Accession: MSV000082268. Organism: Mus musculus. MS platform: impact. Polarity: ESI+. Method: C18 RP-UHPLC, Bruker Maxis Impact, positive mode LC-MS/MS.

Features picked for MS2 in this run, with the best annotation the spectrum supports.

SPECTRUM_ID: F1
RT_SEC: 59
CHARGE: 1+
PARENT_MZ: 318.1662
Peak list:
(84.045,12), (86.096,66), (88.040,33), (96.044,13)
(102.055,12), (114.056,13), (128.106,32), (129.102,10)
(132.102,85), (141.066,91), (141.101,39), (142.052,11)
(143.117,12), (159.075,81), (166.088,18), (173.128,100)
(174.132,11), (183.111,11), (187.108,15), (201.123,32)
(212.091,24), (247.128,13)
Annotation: Ion C13H24N3O6+, likely [M+H]+ of C13H23N3O6; structure open. (p = 0.95).
Fragment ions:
- 84.045: C4H6NO+
- 86.096: C5H12N+
- 88.040: C3H6NO2+
- 96.044: C5H6NO+
- 102.055: C4H8NO2+
- 129.102: C6H13N2O+ loss of C7H11NO5
- 132.102: C6H14NO2+ loss of C7H10N2O4
- 141.066: C6H9N2O2+ loss of C7H15NO4
- 141.101: C7H13N2O+ loss of C6H11NO5
- 142.052: C9H6N2+•
- 143.117: C7H15N2O+ loss of C6H9NO5
- 173.128: C8H17N2O2+ loss of C5H7NO4
- 187.108: C8H15N2O3+ loss of C5H9NO3
- 201.123: C9H17N2O3+ loss of C4H7NO3
- 212.091: C10H14NO4+ loss of C3H10N2O2
- 247.128: C10H19N2O5+ loss of C3H5NO

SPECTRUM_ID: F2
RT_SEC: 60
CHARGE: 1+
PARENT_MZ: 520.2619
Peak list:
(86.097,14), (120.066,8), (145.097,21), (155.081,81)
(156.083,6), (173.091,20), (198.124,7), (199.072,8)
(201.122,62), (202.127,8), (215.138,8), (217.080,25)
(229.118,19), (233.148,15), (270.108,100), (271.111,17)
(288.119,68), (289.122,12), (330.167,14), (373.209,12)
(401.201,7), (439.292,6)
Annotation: Ion C21H38N5O10+, likely [M+H]+ of C21H37N5O10; structure open. (p = 0.99).
Fragment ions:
- 86.097: C5H12N+
- 145.097: C6H13N2O2+
- 155.081: C7H11N2O2+
- 173.091: C7H13N2O3+
- 201.122: C9H17N2O3+
- 215.138: C10H19N2O3+
- 217.080: C6H11N5O4+•
- 229.118: C10H17N2O4+
- 233.148: C10H21N2O4+
- 270.108: C11H16N3O5+
- 288.119: C11H18N3O6+
- 330.167: C16H26O7+•
- 401.201: C17H29N4O7+ loss of C4H9NO3

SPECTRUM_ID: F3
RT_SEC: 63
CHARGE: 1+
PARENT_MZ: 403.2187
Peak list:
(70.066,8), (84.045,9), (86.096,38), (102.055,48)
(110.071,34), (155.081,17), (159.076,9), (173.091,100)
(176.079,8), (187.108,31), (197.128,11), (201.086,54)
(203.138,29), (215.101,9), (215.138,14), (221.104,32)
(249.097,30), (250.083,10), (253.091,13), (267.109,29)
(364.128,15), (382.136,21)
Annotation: Ion C17H31N4O7+, likely [M+H]+ of C17H30N4O7; structure open. Class: Polypeptides. (p = 0.96).
Fragment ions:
- 70.066: C4H8N+
- 84.045: C4H6NO+
- 86.096: C5H12N+
- 102.055: C4H8NO2+
- 110.071: C5H8N3+
- 155.081: C7H11N2O2+
- 159.076: C6H11N2O3+
- 173.091: C7H13N2O3+
- 187.108: C8H15N2O3+
- 197.128: C10H17N2O2+
- 201.086: C8H13N2O4+
- 203.138: C9H19N2O3+
- 215.101: C9H15N2O4+ loss of C8H16N2O3
- 215.138: C10H19N2O3+ loss of C7H12N2O4
- 221.104: C10H13N4O2+ loss of C7H18O5
- 249.097: C10H17O7+ loss of C7H14N4
- 267.109: C13H17NO5+•

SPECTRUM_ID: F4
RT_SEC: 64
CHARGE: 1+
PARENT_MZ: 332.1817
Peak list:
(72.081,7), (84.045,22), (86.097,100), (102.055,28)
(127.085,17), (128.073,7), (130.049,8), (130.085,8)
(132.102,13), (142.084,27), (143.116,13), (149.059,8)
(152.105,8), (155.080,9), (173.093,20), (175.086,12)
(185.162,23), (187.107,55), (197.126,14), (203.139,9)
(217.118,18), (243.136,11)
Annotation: Ion C14H26N3O6+, likely [M+H]+ of C14H25N3O6; structure open. (p = 0.95).
Possible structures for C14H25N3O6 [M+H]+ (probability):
- Glu-Ala-Ile, CCC(C)C(NC(=O)C(C)NC(=O)C(N)CCC(=O)O)C(=O)O, p=8%
- Glu-Ala-Leu, CC(C)CC(NC(=O)C(C)NC(=O)C(N)CCC(=O)O)C(=O)O, p=3%
- not listed, p=89%
Fragment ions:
- 72.081: C4H10N+
- 84.045: C4H6NO+
- 86.097: C5H12N+
- 102.055: C4H8NO2+
- 127.085: C6H11N2O+
- 130.049: C5H8NO3+
- 132.102: C6H14NO2+
- 149.059: C9H9O2+ loss of C5H17N3O4
- 175.086: C10H11N2O+ loss of C4H15NO5
- 187.107: C8H15N2O3+ loss of C6H11NO3
- 203.139: C9H19N2O3+ loss of C5H7NO3
- 217.118: C9H17N2O4+ loss of C5H9NO2
- 243.136: C14H17N3O+•

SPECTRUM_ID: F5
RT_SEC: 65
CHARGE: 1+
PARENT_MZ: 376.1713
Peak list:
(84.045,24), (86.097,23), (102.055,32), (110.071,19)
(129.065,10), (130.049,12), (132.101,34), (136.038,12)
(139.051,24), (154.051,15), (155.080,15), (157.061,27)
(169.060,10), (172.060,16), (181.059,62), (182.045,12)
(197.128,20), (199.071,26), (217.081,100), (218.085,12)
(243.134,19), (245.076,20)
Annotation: Ion C15H26N3O8+, likely [M+H]+ of C15H25N3O8; structure open. Class: Polypeptides. (p = 0.95).
Possible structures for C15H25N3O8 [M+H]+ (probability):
- Asp-Glu-Leu, CC(C)CC(NC(=O)C(CCC(=O)O)NC(=O)C(N)CC(=O)O)C(=O)O, p=10%
- Asp-Glu-Ile, CCC(C)C(NC(=O)C(CCC(=O)O)NC(=O)C(N)CC(=O)O)C(=O)O, p=7%
- Glu-Asp-Ile, CCC(C)C(NC(=O)C(CC(=O)O)NC(=O)C(N)CCC(=O)O)C(=O)O, p=4%
- not listed, p=79%
Fragment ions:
- 84.045: C4H6NO+
- 86.097: C5H12N+
- 102.055: C4H8NO2+
- 110.071: C5H8N3+
- 129.065: C5H9N2O2+
- 130.049: C5H8NO3+
- 132.101: C6H14NO2+
- 136.038: C7H6NO2+
- 157.061: C6H9N2O3+
- 169.060: C7H9N2O3+
- 172.060: C7H10NO4+
- 181.059: C8H9N2O3+ loss of C7H17NO5
- 182.045: C8H8NO4+ loss of C7H18N2O4
- 197.128: C10H17N2O2+ loss of C5H9NO6
- 199.071: C8H11N2O4+ loss of C7H15NO4
- 217.081: C8H13N2O5+ loss of C7H13NO3
- 243.134: C11H19N2O4+ loss of C4H7NO4
- 245.076: C9H13N2O6+ loss of C6H13NO2

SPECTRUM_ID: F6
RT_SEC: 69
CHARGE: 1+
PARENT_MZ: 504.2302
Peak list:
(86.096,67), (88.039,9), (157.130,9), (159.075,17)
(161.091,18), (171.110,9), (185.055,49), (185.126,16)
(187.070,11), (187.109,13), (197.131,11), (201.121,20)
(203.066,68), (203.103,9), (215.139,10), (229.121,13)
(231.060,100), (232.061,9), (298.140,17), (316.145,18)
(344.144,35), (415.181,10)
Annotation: Ion C20H34N5O10+, likely [M+H]+ of C20H33N5O10; structure open. (p = 0.96).
Possible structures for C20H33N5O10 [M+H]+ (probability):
- CC(C)CC(NC(=O)C(CC(=O)O)NC(=O)C(N)CC(=O)O)C(=O)NC(C)C(=O)NC(C)C(=O)O (in silico), p=19%
- not listed, p=81%
Fragment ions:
- 86.096: C5H12N+
- 88.039: C3H6NO2+
- 161.091: C6H13N2O3+
- 185.055: C7H9N2O4+
- 187.070: C5H9N5O3+•
- 187.109: C11H13N3+•
- 203.066: C7H11N2O5+
- 203.103: C8H15N2O4+
- 215.139: C10H19N2O3+
- 229.121: C15H17O2+
- 231.060: C8H11N2O6+
- 298.140: C13H20N3O5+
- 316.145: C8H22N5O8+ loss of C12H12O2
- 344.144: C14H22N3O7+ loss of C6H12N2O3
- 415.181: C17H27N4O8+ loss of C3H7NO2

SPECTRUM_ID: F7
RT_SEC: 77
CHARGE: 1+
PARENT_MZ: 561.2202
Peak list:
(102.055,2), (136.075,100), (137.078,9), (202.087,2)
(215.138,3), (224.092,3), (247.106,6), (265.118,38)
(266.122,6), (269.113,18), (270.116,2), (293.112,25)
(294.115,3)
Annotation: Ion formula C26H33N4O10+; adduct and structure open. Class: Polypeptides. (p = 0.97).
Fragment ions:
- 136.075: C8H10NO+
- 265.118: C13H17N2O4+
- 269.113: C12H17N2O5+
- 293.112: C14H17N2O5+

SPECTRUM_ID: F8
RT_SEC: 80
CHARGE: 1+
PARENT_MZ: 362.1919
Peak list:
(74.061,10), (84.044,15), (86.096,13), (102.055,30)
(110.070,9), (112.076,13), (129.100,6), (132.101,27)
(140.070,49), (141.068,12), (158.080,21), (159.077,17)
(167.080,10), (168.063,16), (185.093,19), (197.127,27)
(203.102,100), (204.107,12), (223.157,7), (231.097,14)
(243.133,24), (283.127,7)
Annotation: Ion C15H28N3O7+, likely [M+H]+ of C15H27N3O7; structure open. (p = 0.96).
Possible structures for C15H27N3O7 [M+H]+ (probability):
- Thr-Glu-Leu, CC(C)CC(NC(=O)C(CCC(=O)O)NC(=O)C(N)C(C)O)C(=O)O, p=16%
- Thr-Glu-Ile, CCC(C)C(NC(=O)C(CCC(=O)O)NC(=O)C(N)C(C)O)C(=O)O, p=14%
- not listed, p=70%
Fragment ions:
- 74.061: C3H8NO+
- 84.044: C4H6NO+
- 86.096: C5H12N+
- 102.055: C4H8NO2+
- 110.070: C5H8N3+
- 112.076: C6H10NO+
- 132.101: C6H14NO2+
- 140.070: C7H10NO2+
- 158.080: C7H12NO3+
- 167.080: C8H11N2O2+ loss of C7H17NO5
- 197.127: C10H17N2O2+ loss of C5H11NO5
- 203.102: C8H15N2O4+ loss of C7H13NO3
- 231.097: C9H15N2O5+ loss of C6H13NO2
- 243.133: C11H19N2O4+ loss of C4H9NO3
- 283.127: C13H19N2O5+ loss of C2H9NO2

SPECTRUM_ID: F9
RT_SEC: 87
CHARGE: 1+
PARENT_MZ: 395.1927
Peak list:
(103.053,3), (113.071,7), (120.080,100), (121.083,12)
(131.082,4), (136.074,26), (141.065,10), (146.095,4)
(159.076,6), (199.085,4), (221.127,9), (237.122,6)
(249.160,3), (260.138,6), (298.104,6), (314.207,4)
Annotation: Ion C18H27N4O6+, likely [M+H]+ of C18H26N4O6; structure open. Class: Polypeptides. (p = 0.99).
Possible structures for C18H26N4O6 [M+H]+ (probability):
- CC(NC(=O)C(Cc1ccccc1)NC(=O)C(NC(=O)CN)C(C)O)C(=O)O (in silico), p=20%
- not listed, p=80%
Fragment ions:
- 113.071: C5H9N2O+
- 136.074: C8H10NO+
- 141.065: C6H9N2O2+
- 159.076: C6H11N2O3+
- 221.127: C12H17N2O2+ loss of C6H10N2O4
- 237.122: C12H17N2O3+ loss of C6H10N2O3
- 260.138: C14H18N3O2+ loss of C4H9NO4

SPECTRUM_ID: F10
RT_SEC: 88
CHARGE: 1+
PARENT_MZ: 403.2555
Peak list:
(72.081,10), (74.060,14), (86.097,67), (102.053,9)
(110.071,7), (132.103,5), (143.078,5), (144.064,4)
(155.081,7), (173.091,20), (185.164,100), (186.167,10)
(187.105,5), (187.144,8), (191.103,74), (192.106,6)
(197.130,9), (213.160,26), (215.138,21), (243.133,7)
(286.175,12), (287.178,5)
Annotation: Ion C18H35N4O6+, likely [M+H]+ of C18H34N4O6; structure open. (p = 0.99).
Fragment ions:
- 72.081: C4H10N+
- 74.060: C3H8NO+
- 110.071: C5H8N3+
- 155.081: C7H11N2O2+
- 185.164: C10H21N2O+
- 187.144: C9H19N2O2+
- 191.103: C7H15N2O4+
- 213.160: C11H21N2O2+ loss of C7H14N2O4
- 215.138: C10H19N2O3+ loss of C8H16N2O3
- 243.133: C11H19N2O4+ loss of C7H16N2O2
- 286.175: C13H24N3O4+ loss of C5H11NO2

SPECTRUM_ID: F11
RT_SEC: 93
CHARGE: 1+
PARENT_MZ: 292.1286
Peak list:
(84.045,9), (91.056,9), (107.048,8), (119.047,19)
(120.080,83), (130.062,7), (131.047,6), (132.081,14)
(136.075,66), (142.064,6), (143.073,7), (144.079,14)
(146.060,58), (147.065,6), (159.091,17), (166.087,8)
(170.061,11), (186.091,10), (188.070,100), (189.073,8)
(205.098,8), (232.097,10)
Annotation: Ion formula C14H18N3O4+; adduct and structure open. Class: Carboxylic acids and derivatives. (p = 0.99).
Possible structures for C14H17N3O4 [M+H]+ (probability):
- NC(CO)C(=O)NC(Cc1c[nH]c2ccccc12)C(=O)O, p=30%
- Trp-Ser, NC(Cc1c[nH]c2ccccc12)C(=O)NC(CO)C(=O)O, p=3%
- not listed, p=67%
Fragment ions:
- 84.045: C4H6NO+
- 107.048: C7H7O+ loss of C7H11N3O3
- 119.047: C6H5N3+•
- 132.081: C9H10N+ loss of C5H8N2O4
- 136.075: C8H10NO+ loss of C6H8N2O3
- 142.064: C10H8N+ loss of C4H10N2O4
- 146.060: C9H8NO+ loss of C5H10N2O3
- 159.091: C10H11N2+ loss of C4H7NO4
- 170.061: C11H8NO+ loss of C3H10N2O3
- 186.091: C12H12NO+ loss of C2H6N2O3
- 188.070: C11H10NO2+ loss of C3H8N2O2
- 232.097: C13H14NO3+ loss of CH4N2O

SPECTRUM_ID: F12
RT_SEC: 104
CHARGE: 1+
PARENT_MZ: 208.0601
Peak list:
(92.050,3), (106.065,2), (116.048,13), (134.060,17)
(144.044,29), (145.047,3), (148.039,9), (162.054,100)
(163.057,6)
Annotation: Ion C10H10NO4+, likely [M+H]+ of C10H9NO4; structure open. Class: Indoles and derivatives. (p = 1.00).
Possible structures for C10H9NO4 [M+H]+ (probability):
- 2-(7-hydroxy-2-oxo-1,3-dihydroindol-3-yl)acetic acid, O=C(O)CC1C(=O)Nc2c(O)cccc21, p=14%
- 2-(6-hydroxy-2-oxo-1,3-dihydroindol-3-yl)acetic acid, O=C(O)CC1C(=O)Nc2cc(O)ccc21, p=5%
- 2-(5-hydroxy-2-oxo-1,3-dihydroindol-3-yl)acetic acid, O=C(O)CC1C(=O)Nc2ccc(O)cc21 (in silico), p=3%
- not listed, p=78%
Fragment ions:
- 116.048: C8H6N+ loss of C2H4O4
- 134.060: C8H8NO+ loss of C2H2O3
- 144.044: C9H6NO+ loss of CH2O2 + H2O
- 148.039: C8H6NO2+ loss of C2H4O2
- 162.054: C9H8NO2+ loss of CH2O2
